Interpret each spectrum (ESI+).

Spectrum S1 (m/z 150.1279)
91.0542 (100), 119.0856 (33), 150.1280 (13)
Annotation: Composition C10H16N+; not identified further. Class: Benzene and substituted derivatives. Estimated probability 1.00. RT 1.3 min.
Peak assignments: 91.0542 = C7H7+ loss of C3H9N | 119.0856 = C9H11+ loss of CH5N | 150.1280 = C10H16N+ (precursor)

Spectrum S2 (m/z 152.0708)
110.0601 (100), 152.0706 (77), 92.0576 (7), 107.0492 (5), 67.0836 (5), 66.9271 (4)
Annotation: Likely formula C8H9NO2 ([M+H]+, ion C8H10NO2+). Estimated probability 0.97. RT 1.4 min.
Chance of each structure for C8H9NO2 [M+H]+: Acetaminophen, CC(=O)Nc1ccc(O)cc1: 0.27 | not listed: 0.73
Peak assignments: 107.0492 = C7H7O+ loss of CH3NO | 110.0601 = C6H8NO+ loss of C2H2O | 152.0706 = C8H10NO2+ (precursor)

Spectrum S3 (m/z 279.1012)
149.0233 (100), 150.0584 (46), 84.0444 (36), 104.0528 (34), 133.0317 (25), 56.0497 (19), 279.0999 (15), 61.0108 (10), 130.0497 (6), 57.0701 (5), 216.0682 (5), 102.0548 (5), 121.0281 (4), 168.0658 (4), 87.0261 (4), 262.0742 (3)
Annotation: Tentative: gamma-Glutamylmethionine (C10H18N2O5S, [M+H]+), CSCCC(N=C(O)CCC(N)C(=O)O)C(=O)O, or a close isomer. Compound class: Organic acids and derivatives > Carboxylic acids and derivatives. RT 1.6 min.
Peak assignments: 56.0497 = C3H6N+ | 61.0108 = C2H5S+ | 84.0444 = C4H6NO+ | 87.0261 = C4H7S+ | 102.0548 = C4H8NO2+ | 104.0528 = C4H10NS+ | 130.0497 = C5H8NO3+ | 133.0317 = C5H9O2S+ | 149.0233 = C8H5O3+ | 150.0584 = C5H12NO2S+ | 168.0658 = C8H10NO3+ | 279.0999 = C10H19N2O5S+ (precursor)

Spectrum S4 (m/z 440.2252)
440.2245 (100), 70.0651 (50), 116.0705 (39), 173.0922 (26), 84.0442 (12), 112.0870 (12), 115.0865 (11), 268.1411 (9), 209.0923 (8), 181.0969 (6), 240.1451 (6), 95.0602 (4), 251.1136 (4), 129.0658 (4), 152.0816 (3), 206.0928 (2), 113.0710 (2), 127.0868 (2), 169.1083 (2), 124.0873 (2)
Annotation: Likely formula C18H29N7O6 ([M+H]+, ion C18H30N7O6+). Class: Polypeptides. Estimated probability 0.98. RT 1.7 min.
Chance of each structure for C18H29N7O6 [M+H]+: N=C(N)NCCCC(NC(=O)C1CCC(=O)N1)C(=O)NCC(=O)N1CCCC1C(=O)O (in silico): 0.21 | not listed: 0.79
Peak assignments: 70.0651 = C4H8N+ | 84.0442 = C4H6NO+ | 95.0602 = C5H7N2+ | 112.0870 = C5H10N3+ | 113.0710 = C5H9N2O+ | 115.0865 = C5H11N2O+ | 116.0705 = C5H10NO2+ | 129.0658 = C5H9N2O2+ | 152.0816 = C7H10N3O+ | 173.0922 = C7H13N2O3+ | 181.0969 = C9H13N2O2+ | 206.0928 = C10H12N3O2+ | 209.0923 = C10H13N2O3+ | 251.1136 = C11H15N4O3+ | 268.1411 = C11H18N5O3+ | 440.2245 = C18H30N7O6+ (precursor)

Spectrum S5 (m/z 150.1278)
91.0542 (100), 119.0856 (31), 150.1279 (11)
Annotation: Composition C10H16N+; not identified further. Class: Benzene and substituted derivatives. Estimated probability 1.00. RT 1.7 min.
Peak assignments: 91.0542 = C7H7+ loss of C3H9N | 119.0856 = C9H11+ loss of CH5N | 150.1279 = C10H16N+ (precursor)

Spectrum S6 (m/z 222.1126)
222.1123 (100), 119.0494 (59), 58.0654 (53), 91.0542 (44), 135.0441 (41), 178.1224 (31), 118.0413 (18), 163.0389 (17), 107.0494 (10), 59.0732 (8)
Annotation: Composition C12H16NO3+; not identified further. Estimated probability 1.00. RT 2.0 min.
Peak assignments: 58.0654 = C3H8N+ | 91.0542 = C7H7+ | 107.0494 = C7H7O+ | 118.0413 = C8H6O+• | 119.0494 = C8H7O+ | 135.0441 = C8H7O2+ loss of C4H9NO | 163.0389 = C9H7O3+ loss of C3H9N | 178.1224 = C11H16NO+ loss of CO2 | 222.1123 = C12H16NO3+ (precursor)

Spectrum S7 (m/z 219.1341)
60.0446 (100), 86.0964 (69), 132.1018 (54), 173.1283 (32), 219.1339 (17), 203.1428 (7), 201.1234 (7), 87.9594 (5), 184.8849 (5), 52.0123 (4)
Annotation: [M+H]+, C9H18N2O4, CC(C)CC(NC(=O)C(N)CO)C(=O)O, Serylleucine [level 2] Isomers are not excluded. Compound class: Organic acids and derivatives / Carboxylic acids and derivatives. RT 2.0 min.
Peak assignments: 60.0446 = C2H6NO+ | 86.0964 = C5H12N+ | 132.1018 = C6H14NO2+ loss of C3H5NO2 | 173.1283 = C8H17N2O2+ loss of CH2O2 | 201.1234 = C9H17N2O3+ loss of H2O | 219.1339 = C9H19N2O4+ (precursor)

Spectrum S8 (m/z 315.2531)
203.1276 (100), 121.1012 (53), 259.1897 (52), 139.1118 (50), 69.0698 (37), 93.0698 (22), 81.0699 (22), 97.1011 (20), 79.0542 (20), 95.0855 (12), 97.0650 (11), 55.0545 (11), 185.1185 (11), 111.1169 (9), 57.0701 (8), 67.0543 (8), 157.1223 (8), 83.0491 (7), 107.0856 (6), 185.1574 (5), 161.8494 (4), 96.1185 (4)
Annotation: Dibutyl sebacate, C18H34O4, [M+H]+, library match (level 2). SMILES CCCCOC(=O)CCCCCCCCC(=O)OCCCC. RT 2.1 min.
Peak assignments: 55.0545 = C4H7+ | 57.0701 = C4H9+ | 67.0543 = C5H7+ | 69.0698 = C5H9+ | 79.0542 = C6H7+ | 81.0699 = C6H9+ | 83.0491 = C5H7O+ | 93.0698 = C7H9+ | 95.0855 = C7H11+ | 97.0650 = C6H9O+ | 97.1011 = C7H13+ | 107.0856 = C8H11+ | 111.1169 = C8H15+ | 121.1012 = C9H13+ | 139.1118 = C9H15O+ | 157.1223 = C9H17O2+ | 203.1276 = C10H19O4+ | 259.1897 = C14H27O4+ loss of C4H8

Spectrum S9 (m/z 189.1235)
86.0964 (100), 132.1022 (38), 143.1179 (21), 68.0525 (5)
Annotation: Likely formula C8H16N2O3 ([M+H]+, ion C8H17N2O3+). Estimated probability 0.98. RT 2.2 min.
Chance of each structure for C8H16N2O3 [M+H]+: Gly-Ile, CCC(C)C(NC(=O)CN)C(=O)O: 0.16 | Gly-Leu, CC(C)CC(NC(=O)CN)C(=O)O: 0.12 | not listed: 0.72
Peak assignments: 86.0964 = C5H12N+ | 132.1022 = C6H14NO2+ loss of C2H3NO | 143.1179 = C7H15N2O+ loss of CH2O2

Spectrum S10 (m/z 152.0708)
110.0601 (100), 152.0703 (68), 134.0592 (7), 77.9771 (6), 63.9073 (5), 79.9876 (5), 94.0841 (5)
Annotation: Likely formula C8H9NO2 ([M+H]+, ion C8H10NO2+). Estimated probability 0.99. RT 2.3 min.
Chance of each structure for C8H9NO2 [M+H]+: Acetaminophen, CC(=O)Nc1ccc(O)cc1: 0.46 | N-[(E)-2-(furan-3-yl)ethenyl]acetamide, CC(=O)NC=Cc1ccoc1: 0.10 | not listed: 0.44
Peak assignments: 110.0601 = C6H8NO+ loss of C2H2O | 134.0592 = C8H8NO+ loss of H2O | 152.0703 = C8H10NO2+ (precursor)

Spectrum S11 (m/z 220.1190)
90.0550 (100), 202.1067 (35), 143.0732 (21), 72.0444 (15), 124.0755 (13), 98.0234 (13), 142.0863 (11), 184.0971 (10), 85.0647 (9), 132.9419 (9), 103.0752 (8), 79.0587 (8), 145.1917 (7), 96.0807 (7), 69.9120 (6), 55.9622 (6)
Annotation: C9H17NO5, [M+H]+: pantothenic acid or an isomer (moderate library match). CC(C)(CO)C(O)C(=O)NCCC(=O)O. RT 2.4 min.
Peak assignments: 72.0444 = C3H6NO+ | 85.0647 = C5H9O+ | 90.0550 = C3H8NO2+ | 98.0234 = C4H4NO2+ | 124.0755 = C7H10NO+ loss of C2H8O4 | 142.0863 = C7H12NO2+ loss of C2H6O3 | 184.0971 = C9H14NO3+ loss of 2 H2O | 202.1067 = C9H16NO4+ loss of H2O

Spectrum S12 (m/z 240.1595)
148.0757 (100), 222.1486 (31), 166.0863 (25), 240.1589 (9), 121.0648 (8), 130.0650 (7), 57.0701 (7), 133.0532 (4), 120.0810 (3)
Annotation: Level 2: Salbutamol | C13H21NO3 | [M+H]+ | CC(C)(C)NCC(O)c1ccc(O)c(CO)c1. Class: Benzenoids > Benzene and substituted derivatives. RT 2.6 min.
Peak assignments: 57.0701 = C4H9+ | 121.0648 = C8H9O+ | 130.0650 = C9H8N+ | 166.0863 = C9H12NO2+ loss of C4H10O | 222.1486 = C13H20NO2+ loss of H2O | 240.1589 = C13H22NO3+ (precursor)

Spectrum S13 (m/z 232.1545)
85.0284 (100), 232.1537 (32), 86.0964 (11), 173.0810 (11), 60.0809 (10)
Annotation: Composition C11H22NO4+; not identified further. Class: Fatty Acyls. Estimated probability 1.00. RT 2.7 min.
Peak assignments: 60.0809 = C3H10N+ | 85.0284 = C4H5O2+ | 86.0964 = C5H12N+ | 173.0810 = C8H13O4+ loss of C3H9N | 232.1537 = C11H22NO4+ (precursor)

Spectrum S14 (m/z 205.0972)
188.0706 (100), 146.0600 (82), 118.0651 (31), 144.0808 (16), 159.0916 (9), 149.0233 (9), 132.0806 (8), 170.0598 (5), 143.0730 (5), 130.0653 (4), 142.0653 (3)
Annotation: Level 2: Tryptophan | C11H12N2O2 | [M+H]+ | [nH]1cc(CC(N)C(=O)O)c2ccccc12. RT 2.9 min.
Peak assignments: 118.0651 = C8H8N+ loss of C3H5NO2 | 130.0653 = C9H8N+ indolylmethyl (quinolinium) | 132.0806 = C9H10N+ loss of C2H3NO2 | 142.0653 = C10H8N+ loss of CH5NO2 | 144.0808 = C10H10N+ loss of CH3NO2 | 146.0600 = C9H8NO+ loss of C2H5NO | 159.0916 = C10H11N2+ tryptophan immonium | 170.0598 = C11H8NO+ loss of H2O + NH3 | 188.0706 = C11H10NO2+ loss of NH3

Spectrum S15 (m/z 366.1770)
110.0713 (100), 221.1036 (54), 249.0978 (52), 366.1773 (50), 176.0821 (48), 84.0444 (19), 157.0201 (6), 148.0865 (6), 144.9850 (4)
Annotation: Composition C16H24N5O5+; not identified further. Class: Polypeptides. Estimated probability 1.00. RT 2.9 min.
Peak assignments: 84.0444 = C4H6NO+ | 110.0713 = C5H8N3+ | 148.0865 = C8H10N3+ | 176.0821 = C9H10N3O+ | 221.1036 = C10H13N4O2+ | 249.0978 = C11H13N4O3+ | 366.1773 = C16H24N5O5+ (precursor)

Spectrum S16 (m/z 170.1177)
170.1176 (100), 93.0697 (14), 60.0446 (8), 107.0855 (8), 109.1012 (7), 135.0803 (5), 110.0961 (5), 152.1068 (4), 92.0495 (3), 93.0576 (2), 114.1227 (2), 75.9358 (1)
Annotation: Composition C9H16NO2+; not identified further. Estimated probability 0.98. RT 3.0 min.
Chance of each structure for C9H15NO2 [M+H]+: 1-(hydroxymethyl)-2-azaspiro[4.4]nonan-3-one, O=C1CC2(CCCC2)C(CO)N1: 0.24 | 4-hydroxy-3,4,4a,5,6,7,8,8a-octahydro-1H-quinolin-2-one, O=C1CC(O)C2CCCCC2N1: 0.05 | not listed: 0.71
Peak assignments: 60.0446 = C2H6NO+ | 92.0495 = C6H6N+ loss of C3H10O2 | 93.0576 = C6H7N+• | 93.0697 = C7H9+ loss of C2H7NO2 | 107.0855 = C8H11+ loss of CH5NO2 | 109.1012 = C8H13+ loss of CH3NO2 | 110.0961 = C7H12N+ loss of C2H4O2 | 135.0803 = C9H11O+ loss of H2O + NH3 | 152.1068 = C9H14NO+ loss of H2O | 170.1176 = C9H16NO2+ (precursor)

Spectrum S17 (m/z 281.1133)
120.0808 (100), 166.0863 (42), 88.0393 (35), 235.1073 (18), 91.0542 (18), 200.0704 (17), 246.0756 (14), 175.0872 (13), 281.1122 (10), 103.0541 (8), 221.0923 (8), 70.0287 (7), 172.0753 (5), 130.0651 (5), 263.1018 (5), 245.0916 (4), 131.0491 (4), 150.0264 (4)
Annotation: C13H16N2O5, seen as [M+H]+. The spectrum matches Asp-Phe, NC(CC(=O)O)C(O)=NC(Cc1ccccc1)C(=O)O (MSI level 2). RT 3.1 min.
Peak assignments: 70.0287 = C3H4NO+ | 88.0393 = C3H6NO2+ | 91.0542 = C7H7+ benzyl/tropylium | 103.0541 = C8H7+ | 120.0808 = C8H10N+ phenylalanine immonium | 130.0651 = C9H8N+ | 131.0491 = C9H7O+ | 166.0863 = C9H12NO2+ | 172.0753 = C11H10NO+ | 175.0872 = C10H11N2O+ | 200.0704 = C12H10NO2+ loss of CH7NO3 | 221.0923 = C11H13N2O3+ loss of C2H4O2 | 235.1073 = C12H15N2O3+ loss of CH2O2 | 245.0916 = C13H13N2O3+ loss of 2 H2O | 246.0756 = C13H12NO4+ loss of H2O + NH3 | 263.1018 = C13H15N2O4+ loss of H2O | 281.1122 = C13H17N2O5+ (precursor)

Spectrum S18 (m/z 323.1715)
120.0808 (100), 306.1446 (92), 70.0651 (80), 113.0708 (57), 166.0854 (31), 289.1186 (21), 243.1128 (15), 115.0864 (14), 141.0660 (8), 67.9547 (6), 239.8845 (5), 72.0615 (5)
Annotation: Likely formula C15H22N4O4 ([M+H]+, ion C15H23N4O4+). Class: Carboxylic acids and derivatives. Estimated probability 0.98. RT 3.1 min.
Chance of each structure for C15H22N4O4 [M+H]+: NC(=O)NCCCC(N)C(=O)NC(Cc1ccccc1)C(=O)O (in silico): 0.21 | not listed: 0.79
Peak assignments: 70.0651 = C4H8N+ | 113.0708 = C5H9N2O+ | 115.0864 = C5H11N2O+ | 120.0808 = C8H10N+ | 141.0660 = C6H9N2O2+ | 166.0854 = C9H12NO2+ | 243.1128 = C14H15N2O2+ loss of CH8N2O2 | 306.1446 = C15H20N3O4+ loss of NH3

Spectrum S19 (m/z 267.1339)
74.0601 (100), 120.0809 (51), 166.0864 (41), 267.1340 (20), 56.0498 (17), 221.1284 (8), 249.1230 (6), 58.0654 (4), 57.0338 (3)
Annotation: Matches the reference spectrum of H-Thr-Phe-OH. Formula C13H18N2O4, ion [M+H]+, structure CC(O)C(N)C(=O)NC(Cc1ccccc1)C(=O)O. Belongs to Carboxylic acids and derivatives. RT 3.1 min.
Peak assignments: 56.0498 = C3H6N+ | 57.0338 = C3H5O+ | 58.0654 = C3H8N+ | 74.0601 = C3H8NO+ | 120.0809 = C8H10N+ phenylalanine immonium | 166.0864 = C9H12NO2+ | 221.1284 = C12H17N2O2+ loss of CH2O2 | 249.1230 = C13H17N2O3+ loss of H2O | 267.1340 = C13H19N2O4+ (precursor)

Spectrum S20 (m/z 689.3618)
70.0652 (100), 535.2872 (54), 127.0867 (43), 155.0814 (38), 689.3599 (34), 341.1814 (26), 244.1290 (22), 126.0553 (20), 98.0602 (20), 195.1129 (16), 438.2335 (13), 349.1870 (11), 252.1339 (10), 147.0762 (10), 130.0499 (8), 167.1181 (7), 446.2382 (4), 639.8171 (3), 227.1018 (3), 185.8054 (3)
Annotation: Likely formula C32H48N8O9 ([M+H]+, ion C32H49N8O9+). Class: Polypeptides. Estimated probability 0.99. RT 3.1 min.
Chance of each structure for C32H48N8O9 [M+H]+: NCC(=O)N1CCCC1C(=O)N1CCCC1C(=O)N1CCCC1C(=O)N1CCCC1C(=O)N1CCCC1C(=O)NC(CCC(N)=O)C(=O)O (in silico): 0.22 | not listed: 0.78
Peak assignments: 70.0652 = C4H8N+ | 98.0602 = C5H8NO+ | 126.0553 = C6H8NO2+ | 127.0867 = C6H11N2O+ | 130.0499 = C5H8NO3+ | 147.0762 = C5H11N2O3+ | 155.0814 = C7H11N2O2+ | 167.1181 = C9H15N2O+ | 195.1129 = C10H15N2O2+ | 244.1290 = C10H18N3O4+ | 252.1339 = C12H18N3O3+ | 438.2335 = C20H32N5O6+ | 535.2872 = C25H39N6O7+ | 689.3599 = C32H49N8O9+ (precursor)

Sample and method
Organism or sample type: Homo sapiens
MS platform: Q Exactive
Treatment: after Trikafta
Clinical group: cystic fibrosis
Dataset: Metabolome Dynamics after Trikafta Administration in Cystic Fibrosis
